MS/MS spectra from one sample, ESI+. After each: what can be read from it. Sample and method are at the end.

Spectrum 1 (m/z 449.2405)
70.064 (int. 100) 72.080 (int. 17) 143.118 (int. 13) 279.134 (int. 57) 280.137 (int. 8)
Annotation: Likely formula C22H32N4O6 ([M+H]+, ion C22H33N4O6+). Class: Polypeptides. Retention 7.2 min.
Chance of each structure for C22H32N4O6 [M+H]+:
- CCC(C)C(NC(=O)CN)C(=O)N1CCCC1C(=O)NC(Cc1ccc(O)cc1)C(=O)O (in silico): 0.09
- CC(C)CC(NC(=O)CN)C(=O)N1CCCC1C(=O)NC(Cc1ccc(O)cc1)C(=O)O (in silico): 0.03
- something else: 0.88
Peak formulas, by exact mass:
- m/z 70.064 C4H8N+
- m/z 72.080 C4H10N+
- m/z 143.118 C7H15N2O+
- m/z 279.134 C14H19N2O4+

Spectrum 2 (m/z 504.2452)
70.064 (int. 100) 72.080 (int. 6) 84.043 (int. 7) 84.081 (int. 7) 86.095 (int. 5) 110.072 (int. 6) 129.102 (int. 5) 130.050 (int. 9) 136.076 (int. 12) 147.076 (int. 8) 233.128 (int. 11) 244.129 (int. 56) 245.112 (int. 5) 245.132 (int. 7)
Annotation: Ion formula C24H34N5O7+; adduct and structure open. Class: Polypeptides. Retention 7.2 min.
Peak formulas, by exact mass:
- m/z 70.064 C4H8N+
- m/z 84.081 C5H10N+
- m/z 129.102 C6H13N2O+
- m/z 130.050 C5H8NO3+
- m/z 136.076 C8H10NO+
- m/z 233.128 C13H17N2O2+
- m/z 244.129 C10H18N3O4+

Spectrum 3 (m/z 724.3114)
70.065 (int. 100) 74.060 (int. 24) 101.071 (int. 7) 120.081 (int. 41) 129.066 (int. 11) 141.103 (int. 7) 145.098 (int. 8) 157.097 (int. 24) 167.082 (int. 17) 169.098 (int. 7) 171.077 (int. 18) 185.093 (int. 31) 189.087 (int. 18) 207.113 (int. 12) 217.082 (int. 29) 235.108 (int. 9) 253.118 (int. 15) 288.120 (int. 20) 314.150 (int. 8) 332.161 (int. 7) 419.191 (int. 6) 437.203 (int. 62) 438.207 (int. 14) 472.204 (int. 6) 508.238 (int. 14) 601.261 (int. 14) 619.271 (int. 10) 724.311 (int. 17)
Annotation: Likely formula C31H45N7O13 ([M+H]+, ion C31H46N7O13+). Class: Polypeptides. Retention 7.2 min.
Chance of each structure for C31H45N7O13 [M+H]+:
- CC(NC(=O)C(CC(=O)O)NC(=O)C(N)C(C)O)C(=O)N1CCCC1C(=O)NC(CO)C(=O)NC(Cc1ccccc1)C(=O)NC(CO)C(=O)O (in silico): 0.20
- something else: 0.80
Peak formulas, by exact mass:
- m/z 70.065 C4H8N+
- m/z 74.060 C3H8NO+
- m/z 101.071 C4H9N2O+
- m/z 120.081 C8H10N+
- m/z 129.066 C5H9N2O2+
- m/z 141.103 C7H13N2O+
- m/z 145.098 C6H13N2O2+
- m/z 157.097 C7H13N2O2+
- m/z 167.082 C8H11N2O2+
- m/z 169.098 C8H13N2O2+
- m/z 171.077 C7H11N2O3+
- m/z 185.093 C8H13N2O3+
- m/z 189.087 C7H13N2O4+
- m/z 207.113 C11H15N2O2+
- m/z 217.082 C8H13N2O5+
- m/z 235.108 C12H15N2O3+
- m/z 253.118 C12H17N2O4+
- m/z 314.150 C17H20N3O3+
- m/z 619.271 C28H39N6O10+
- m/z 724.311 precursor

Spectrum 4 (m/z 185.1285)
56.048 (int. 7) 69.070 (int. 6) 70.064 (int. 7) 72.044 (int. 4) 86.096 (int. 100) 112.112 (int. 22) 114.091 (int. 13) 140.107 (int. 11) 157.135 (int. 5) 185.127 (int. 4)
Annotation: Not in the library, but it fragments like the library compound (C=CC(=O)NC(=O)C1CCCCN1) offset by +2.0157 = +H2. So [M+H]+ of C9H16N2O2. Treat the relationship as a lead only. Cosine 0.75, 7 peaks. Retention 7.2 min.
Peak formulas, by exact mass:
- m/z 69.070 C5H9+
- m/z 70.064 C4H8N+
- m/z 86.096 C5H12N+
- m/z 114.091 C6H12NO+
- m/z 157.135 C8H17N2O+
- m/z 185.127 precursor

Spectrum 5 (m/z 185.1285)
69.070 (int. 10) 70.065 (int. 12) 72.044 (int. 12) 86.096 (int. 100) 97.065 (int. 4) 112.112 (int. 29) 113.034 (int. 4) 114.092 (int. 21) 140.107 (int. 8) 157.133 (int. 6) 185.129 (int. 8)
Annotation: Likely formula C9H16N2O2 ([M+H]+, ion C9H17N2O2+). Class: Carboxylic acids and derivatives. Retention 7.2 min.
Chance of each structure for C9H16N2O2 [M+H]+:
- 3-[(2S)-Butan-2-yl]-6-methylpiperazine-2,5-dione, CCC(C)C1NC(=O)C(C)NC1=O: 0.32
- 3-methyl-6-(2-methylpropyl)piperazine-2,5-dione, CC(C)CC1NC(=O)C(C)NC1=O: 0.07
- something else: 0.61
Peak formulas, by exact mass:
- m/z 69.070 C5H9+
- m/z 70.065 C4H8N+
- m/z 72.044 C3H6NO+
- m/z 86.096 C5H12N+
- m/z 97.065 C6H9O+
- m/z 112.112 C7H14N+
- m/z 113.034 C4H5N2O2+
- m/z 114.092 C6H12NO+
- m/z 140.107 C8H14NO+
- m/z 185.129 precursor

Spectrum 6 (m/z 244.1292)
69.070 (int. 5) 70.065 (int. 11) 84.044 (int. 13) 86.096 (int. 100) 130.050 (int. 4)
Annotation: Ion formula C10H18N3O4+; adduct and structure open. Class: Carboxylic acids and derivatives. Retention 7.2 min.
Peak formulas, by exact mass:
- m/z 69.070 C5H9+
- m/z 70.065 C4H8N+
- m/z 84.044 C4H6NO+
- m/z 86.096 C5H12N+
- m/z 130.050 C5H8NO3+

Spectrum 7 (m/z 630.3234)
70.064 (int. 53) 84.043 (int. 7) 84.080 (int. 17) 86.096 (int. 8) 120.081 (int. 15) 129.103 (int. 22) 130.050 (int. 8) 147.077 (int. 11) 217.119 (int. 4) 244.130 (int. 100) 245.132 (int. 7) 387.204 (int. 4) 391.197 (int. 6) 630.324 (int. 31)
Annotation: Likely formula C30H43N7O8 ([M+H]+, ion C30H44N7O8+). Class: Polypeptides. Retention 7.3 min.
Chance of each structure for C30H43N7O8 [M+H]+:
- NCCCCC(NC(=O)C1CCC(=O)N1)C(=O)NC(Cc1ccccc1)C(=O)N1CCCC1C(=O)NC(CCC(N)=O)C(=O)O (in silico): 0.23
- something else: 0.77
Peak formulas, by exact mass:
- m/z 70.064 C4H8N+
- m/z 84.080 C5H10N+
- m/z 86.096 C5H12N+
- m/z 120.081 C8H10N+
- m/z 129.103 C6H13N2O+
- m/z 130.050 C5H8NO3+
- m/z 147.077 C5H11N2O3+
- m/z 217.119 C9H17N2O4+
- m/z 244.130 C10H18N3O4+
- m/z 387.204 C20H27N4O4+
- m/z 630.324 precursor

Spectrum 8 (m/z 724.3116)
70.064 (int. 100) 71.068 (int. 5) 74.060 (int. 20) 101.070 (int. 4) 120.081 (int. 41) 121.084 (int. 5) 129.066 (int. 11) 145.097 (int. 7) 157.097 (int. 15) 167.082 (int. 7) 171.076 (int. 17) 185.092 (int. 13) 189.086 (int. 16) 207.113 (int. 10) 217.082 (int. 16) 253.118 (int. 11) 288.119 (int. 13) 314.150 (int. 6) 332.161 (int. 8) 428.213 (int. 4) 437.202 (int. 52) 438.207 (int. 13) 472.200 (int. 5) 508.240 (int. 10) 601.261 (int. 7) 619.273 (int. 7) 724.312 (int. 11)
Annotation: Likely formula C31H45N7O13 ([M+H]+, ion C31H46N7O13+). Class: Polypeptides. Retention 7.2 min.
Chance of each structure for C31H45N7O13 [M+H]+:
- CC(NC(=O)C(CC(=O)O)NC(=O)C(N)C(C)O)C(=O)N1CCCC1C(=O)NC(CO)C(=O)NC(Cc1ccccc1)C(=O)NC(CO)C(=O)O (in silico): 0.20
- something else: 0.80
Peak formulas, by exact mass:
- m/z 70.064 C4H8N+
- m/z 74.060 C3H8NO+
- m/z 120.081 C8H10N+
- m/z 129.066 C5H9N2O2+
- m/z 145.097 C6H13N2O2+
- m/z 157.097 C7H13N2O2+
- m/z 167.082 C8H11N2O2+
- m/z 171.076 C7H11N2O3+
- m/z 185.092 C8H13N2O3+
- m/z 189.086 C7H13N2O4+
- m/z 207.113 C11H15N2O2+
- m/z 217.082 C8H13N2O5+
- m/z 253.118 C12H17N2O4+
- m/z 288.119 C11H18N3O6+
- m/z 314.150 C17H20N3O3+
- m/z 472.200 C14H30N7O11+
- m/z 619.273 C28H39N6O10+
- m/z 724.312 precursor

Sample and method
Source: Pseudomonas aeruginosa
Acquired on: timsTOF Pro
Strain: isolate F2166
Medium: LB medium
Time: grown to OD600 about 2
Material: bacterial cell pellet
Method: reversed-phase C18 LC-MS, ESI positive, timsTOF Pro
Extract: methanol
Study: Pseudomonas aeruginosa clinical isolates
Keywords: Pseudomonas aeruginosa
MassIVE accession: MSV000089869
